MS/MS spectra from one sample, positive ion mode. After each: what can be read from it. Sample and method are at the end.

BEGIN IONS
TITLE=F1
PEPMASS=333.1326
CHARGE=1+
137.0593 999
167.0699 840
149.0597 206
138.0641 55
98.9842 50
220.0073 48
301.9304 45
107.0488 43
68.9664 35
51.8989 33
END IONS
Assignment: Composition C18H21O6+; not identified further. It comes off at 4.8 min.
Annotated peaks: 167.0699 C9H11O3+ loss of C9H10O3 | 149.0597 C9H9O2+ loss of C9H12O4 | 137.0593 C8H9O2+ loss of C10H12O4 | 107.0488 C7H7O+

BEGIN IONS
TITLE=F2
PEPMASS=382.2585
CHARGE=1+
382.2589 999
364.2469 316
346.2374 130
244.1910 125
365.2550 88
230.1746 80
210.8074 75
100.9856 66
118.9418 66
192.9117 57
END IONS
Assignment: Composition C21H36NO5+; not identified further. It comes off at 4.8 min.
Annotated peaks: 382.2589 C21H36NO5+ precursor | 365.2550 C21H35NO4+• | 364.2469 C21H34NO4+ loss of H2O | 346.2374 C21H32NO3+ loss of 2 H2O | 244.1910 C13H26NO3+ loss of C8H10O2 | 230.1746 C12H24NO3+ loss of C9H12O2

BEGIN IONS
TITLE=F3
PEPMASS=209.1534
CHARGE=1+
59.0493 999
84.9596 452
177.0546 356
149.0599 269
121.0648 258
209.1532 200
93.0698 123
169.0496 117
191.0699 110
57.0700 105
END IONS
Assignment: Composition C13H21O2+; not identified further. It comes off at 4.8 min.
Annotated peaks: 209.1532 C13H21O2+ precursor | 121.0648 C8H9O+ loss of C5H12O | 93.0698 C7H9+ loss of C6H12O2 | 59.0493 C3H7O+ loss of C10H14O | 57.0700 C4H9+ loss of C9H12O2
Possible structures for C13H20O2 [M+H]+ (probability): CC(=O)C=CC12OC1(C)CCCC2(C)C 0.22 | hydroxy-beta-ionone, CC(=O)C=CC1=C(C)CC(O)CC1(C)C 0.08 | other 0.70

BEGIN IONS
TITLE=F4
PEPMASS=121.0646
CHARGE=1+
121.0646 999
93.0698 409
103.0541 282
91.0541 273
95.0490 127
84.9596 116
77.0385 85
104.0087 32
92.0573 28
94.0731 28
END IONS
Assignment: Composition C8H9O+; not identified further. Co-elutes with F3, which gives this ion as a fragment: possibly formed in the source. It comes off at 4.9 min.
Annotated peaks: 121.0646 C8H9O+ precursor | 103.0541 C8H7+ loss of H2O | 95.0490 C6H7O+ loss of C2H2 | 93.0698 C7H9+ loss of CO | 91.0541 C7H7+ loss of CH2O | 77.0385 C6H5+ loss of C2H4O

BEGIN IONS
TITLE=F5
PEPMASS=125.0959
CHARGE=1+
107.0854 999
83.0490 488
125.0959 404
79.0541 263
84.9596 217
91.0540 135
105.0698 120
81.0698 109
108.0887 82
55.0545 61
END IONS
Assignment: Composition C8H13O+; not identified further. It comes off at 4.9 min.
Annotated peaks: 125.0959 C8H13O+ precursor | 107.0854 C8H11+ loss of H2O | 91.0540 C7H7+ loss of CH6O | 83.0490 C5H7O+ loss of C3H6 | 81.0698 C6H9+ loss of C2H4O | 79.0541 C6H7+ loss of C2H6O | 55.0545 C4H7+ loss of C4H6O

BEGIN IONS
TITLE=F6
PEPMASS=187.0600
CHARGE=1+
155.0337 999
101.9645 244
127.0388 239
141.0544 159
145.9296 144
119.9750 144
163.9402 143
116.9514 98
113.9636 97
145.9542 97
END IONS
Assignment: Likely formula C8H10O5 ([M+H]+, ion C8H11O5+). It comes off at 5.1 min.
Annotated peaks: 155.0337 C7H7O4+ loss of CH4O | 141.0544 C7H9O3+ loss of CH2O2 | 127.0388 C6H7O3+ loss of C2H4O2
Possible structures for C8H10O5 [M+H]+ (probability): methyl 2-(3-methoxy-5-oxo-2H-furan-2-yl)acetate, COC(=O)CC1OC(=O)C=C1OC 0.32 | methyl 5-hydroxy-4,5-dimethyl-2-oxofuran-3-carboxylate, COC(=O)C1=C(C)C(C)(O)OC1=O 0.04 | other 0.64

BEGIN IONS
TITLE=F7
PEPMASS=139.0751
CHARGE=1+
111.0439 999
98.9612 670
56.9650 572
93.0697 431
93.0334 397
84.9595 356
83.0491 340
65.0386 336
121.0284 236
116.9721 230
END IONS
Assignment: Likely formula C8H10O2 ([M+H]+, ion C8H11O2+). It comes off at 5.3 min.
Annotated peaks: 111.0439 C6H7O2+ loss of C2H4 | 93.0697 C7H9+ loss of CH2O2 | 93.0334 C6H5O+ loss of C2H6O | 83.0491 C5H7O+ loss of C3H4O | 65.0386 C5H5+ loss of C3H6O2

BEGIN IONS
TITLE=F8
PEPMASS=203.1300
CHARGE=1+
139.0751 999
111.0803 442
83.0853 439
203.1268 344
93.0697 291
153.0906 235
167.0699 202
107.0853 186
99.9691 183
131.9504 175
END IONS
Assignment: Composition C10H19O4+; not identified further. It comes off at 5.3 min.
Annotated peaks: 203.1268 C10H19O4+ precursor | 153.0906 C9H13O2+ loss of CH6O2 | 139.0751 C8H11O2+ loss of C2H8O2 | 111.0803 C7H11O+ loss of C3H8O3 | 107.0853 C8H11+ loss of C2H8O4 | 93.0697 C7H9+ loss of C3H10O4 | 83.0853 C6H11+ loss of C4H8O4

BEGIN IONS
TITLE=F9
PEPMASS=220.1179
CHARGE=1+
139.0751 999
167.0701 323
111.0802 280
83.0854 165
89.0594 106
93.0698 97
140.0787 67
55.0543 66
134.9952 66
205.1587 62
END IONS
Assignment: Likely formula C9H14O5 ([M+NH4]+, ion C9H18NO5+). It comes off at 5.3 min.
Annotated peaks: 167.0701 C9H11O3+ loss of 2 H2O + NH3 | 139.0751 C8H11O2+ loss of CH7NO3 | 111.0802 C7H11O+ loss of C2H7NO4 | 93.0698 C7H9+ loss of C2H9NO5 | 89.0594 C4H9O2+ loss of C5H9NO3 | 83.0854 C6H11+ loss of C3H7NO5 | 55.0543 C4H7+ loss of C5H11NO5

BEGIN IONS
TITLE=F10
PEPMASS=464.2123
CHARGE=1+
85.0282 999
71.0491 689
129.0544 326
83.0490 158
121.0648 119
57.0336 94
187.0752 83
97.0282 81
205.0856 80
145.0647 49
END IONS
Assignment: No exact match. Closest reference: Verbasoside, CC1OC(OC2C(O)C(CO)OC(OCCc3ccc(O)c(O)c3)C2O)C(O)C(O)C1O ([M+NH4]+ 480.2076), shifted by -15.9949 (-O). Ion C20H34NO11+, neutral C20H30O11. The formula is firmer than the structure. It comes off at 5.4 min.
Annotated peaks: 205.0856 C12H13O3+ | 187.0752 C12H11O2+ | 145.0647 C10H9O+ | 129.0544 C6H9O3+ | 121.0648 C8H9O+ | 97.0282 C5H5O2+ | 85.0282 C4H5O2+ | 83.0490 C5H7O+ | 71.0491 C4H7O+ | 57.0336 C3H5O+

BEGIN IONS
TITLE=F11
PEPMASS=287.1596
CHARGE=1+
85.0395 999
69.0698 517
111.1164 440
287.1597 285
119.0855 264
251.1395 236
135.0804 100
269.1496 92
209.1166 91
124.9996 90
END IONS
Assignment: Ion formula probably C13H23N2O5+. It comes off at 5.6 min.
Annotated peaks: 287.1597 C13H23N2O5+ precursor | 269.1496 C13H21N2O4+ loss of H2O | 251.1395 C13H19N2O3+ loss of 2 H2O | 209.1166 C12H17O3+ loss of CH6N2O2 | 135.0804 C9H11O+ loss of C4H12N2O4 | 119.0855 C9H11+ loss of C4H12N2O5 | 111.1164 C8H15+ loss of C5H8N2O5 | 85.0395 C3H5N2O+ | 69.0698 C5H9+

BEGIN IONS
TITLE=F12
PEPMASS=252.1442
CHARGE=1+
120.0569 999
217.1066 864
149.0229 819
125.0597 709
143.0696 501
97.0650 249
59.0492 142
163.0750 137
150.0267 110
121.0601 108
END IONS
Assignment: Likely formula C10H18O6 ([M+NH4]+, ion C10H22NO6+). It comes off at 5.7 min.
Annotated peaks: 217.1066 C10H17O5+ loss of H2O + NH3 | 163.0750 C10H11O2+ loss of H11NO4 | 143.0696 C7H11O3+ loss of C3H11NO3 | 125.0597 C7H9O2+ loss of C3H13NO4 | 120.0569 C8H8O+• | 97.0650 C6H9O+ loss of C4H13NO5 | 59.0492 C3H7O+ loss of C7H15NO5
Possible structures for C10H18O6 [M+NH4]+ (probability): 7-(2,3-dihydroxypropoxy)-7-oxoheptanoic acid, O=C(O)CCCCCC(=O)OCC(O)CO (in silico) 0.09 | O=C(O)CCCCCC(=O)OC(CO)CO (in silico) 0.05 | other 0.86

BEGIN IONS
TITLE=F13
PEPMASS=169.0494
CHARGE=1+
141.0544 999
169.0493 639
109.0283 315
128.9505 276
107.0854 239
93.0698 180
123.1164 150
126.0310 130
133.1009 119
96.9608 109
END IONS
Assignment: Likely formula C8H8O4 ([M+H]+, ion C8H9O4+). It comes off at 5.8 min.
Annotated peaks: 169.0493 C8H9O4+ precursor | 141.0544 C7H9O3+ loss of CO | 126.0310 C6H6O3+• | 109.0283 C6H5O2+ loss of C2H4O2
Possible structures for C8H8O4 [M+H]+ (probability): 2,6-Dimethoxyquinone, COC1=CC(=O)C=C(OC)C1=O 0.16 | 2,5-Dimethoxy-1,4-benzoquinone, COC1=CC(=O)C(OC)=CC1=O 0.10 | 4,5-dimethoxycyclohexa-3,5-diene-1,2-dione, COC1=CC(=O)C(=O)C=C1OC 0.04 | 3,5-dimethoxycyclohexa-3,5-diene-1,2-dione, COC1=CC(=O)C(=O)C(OC)=C1 0.04 | other 0.66

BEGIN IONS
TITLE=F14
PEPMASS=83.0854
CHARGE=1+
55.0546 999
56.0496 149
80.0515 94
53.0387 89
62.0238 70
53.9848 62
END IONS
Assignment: Composition C6H11+; not identified further. It comes off at 6.0 min.
Annotated peaks: 55.0546 C4H7+ loss of C2H4 | 53.0387 C4H5+ loss of C2H6

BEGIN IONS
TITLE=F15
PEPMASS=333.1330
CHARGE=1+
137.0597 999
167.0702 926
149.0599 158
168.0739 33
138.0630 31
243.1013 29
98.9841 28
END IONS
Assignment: Composition C18H21O6+; not identified further. It comes off at 6.1 min.
Annotated peaks: 167.0702 C9H11O3+ loss of C9H10O3 | 149.0599 C9H9O2+ loss of C9H12O4 | 137.0597 C8H9O2+ loss of C10H12O4

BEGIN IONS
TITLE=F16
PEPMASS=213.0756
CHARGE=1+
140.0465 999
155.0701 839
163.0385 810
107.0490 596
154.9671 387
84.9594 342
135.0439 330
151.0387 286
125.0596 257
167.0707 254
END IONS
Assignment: Likely formula C10H12O5 ([M+H]+, ion C10H13O5+). It comes off at 6.2 min.
Annotated peaks: 167.0707 C9H11O3+ loss of CH2O2 | 163.0385 C9H7O3+ loss of CH6O2 | 155.0701 C8H11O3+ loss of C2H2O2 | 151.0387 C8H7O3+ loss of C2H6O2 | 140.0465 C7H8O3+• | 135.0439 C8H7O2+ loss of C2H6O3 | 125.0596 C7H9O2+ loss of C3H4O3 | 107.0490 C7H7O+ loss of C3H6O4
Possible structures for C10H12O5 [M+H]+ (probability): Danielone, COc1cc(C(=O)CO)cc(OC)c1O 0.34 | other 0.66

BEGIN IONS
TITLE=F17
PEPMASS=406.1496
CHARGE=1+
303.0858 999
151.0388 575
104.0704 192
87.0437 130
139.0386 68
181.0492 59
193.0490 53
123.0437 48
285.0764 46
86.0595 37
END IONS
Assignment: Composition C20H24NO8+; not identified further. It comes off at 6.3 min.
Annotated peaks: 303.0858 C16H15O6+ loss of C4H9NO2 | 285.0764 C16H13O5+ loss of C4H11NO3 | 193.0490 C10H9O4+ | 181.0492 C9H9O4+ | 151.0388 C8H7O3+ | 139.0386 C7H7O3+ | 123.0437 C7H7O2+ | 104.0704 C4H10NO2+ | 87.0437 C4H7O2+

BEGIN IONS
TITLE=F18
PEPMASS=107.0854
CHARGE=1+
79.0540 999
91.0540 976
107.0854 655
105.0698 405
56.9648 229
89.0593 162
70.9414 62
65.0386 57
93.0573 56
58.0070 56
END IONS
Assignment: Composition C8H11+; not identified further. It comes off at 6.4 min.
Annotated peaks: 107.0854 C8H11+ precursor | 91.0540 C7H7+ loss of CH4 | 79.0540 C6H7+ loss of C2H4 | 65.0386 C5H5+ loss of C3H6
Possible structures for C8H12O [M+H-H2O]+ (probability): 2,5-dimethylcyclohexa-2,4-dien-1-ol, CC1=CC=C(C)C(O)C1 0.07 | 1,5-dimethylcyclohexa-2,4-dien-1-ol, CC1=CC=CC(C)(O)C1 0.06 | 1,4-dimethylcyclohexa-2,4-dien-1-ol, CC1=CCC(C)(O)C=C1 0.05 | other 0.82

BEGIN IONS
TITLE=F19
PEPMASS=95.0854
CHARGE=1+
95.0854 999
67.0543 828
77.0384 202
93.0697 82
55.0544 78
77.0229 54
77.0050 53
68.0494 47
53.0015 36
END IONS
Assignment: Composition C7H11+; not identified further. May be an in-source fragment. It comes off at 6.7 min.
Annotated peaks: 95.0854 C7H11+ precursor | 67.0543 C5H7+ loss of C2H4 | 55.0544 C4H7+ loss of C3H4

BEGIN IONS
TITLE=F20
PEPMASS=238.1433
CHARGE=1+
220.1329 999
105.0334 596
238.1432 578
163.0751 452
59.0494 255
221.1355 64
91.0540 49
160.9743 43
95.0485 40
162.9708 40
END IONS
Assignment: Composition C13H20NO3+; not identified further. It comes off at 6.9 min.
Annotated peaks: 238.1432 C13H20NO3+ precursor | 220.1329 C13H18NO2+ loss of H2O | 163.0751 C10H11O2+ loss of C3H9NO | 105.0334 C7H5O+ loss of C6H15NO2 | 95.0485 C6H7O+ loss of C7H13NO2 | 91.0540 C7H7+ loss of C6H13NO3 | 59.0494 C3H7O+ loss of C10H13NO2

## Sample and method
Organisms in the study include: Bacteria, Fungi
MS platform: Q Exactive Plus
Material: wood shavings extract
Extract: 50% methanol soak
Method: reverse phase LC-MS/MS, Q Exactive Plus
Dataset: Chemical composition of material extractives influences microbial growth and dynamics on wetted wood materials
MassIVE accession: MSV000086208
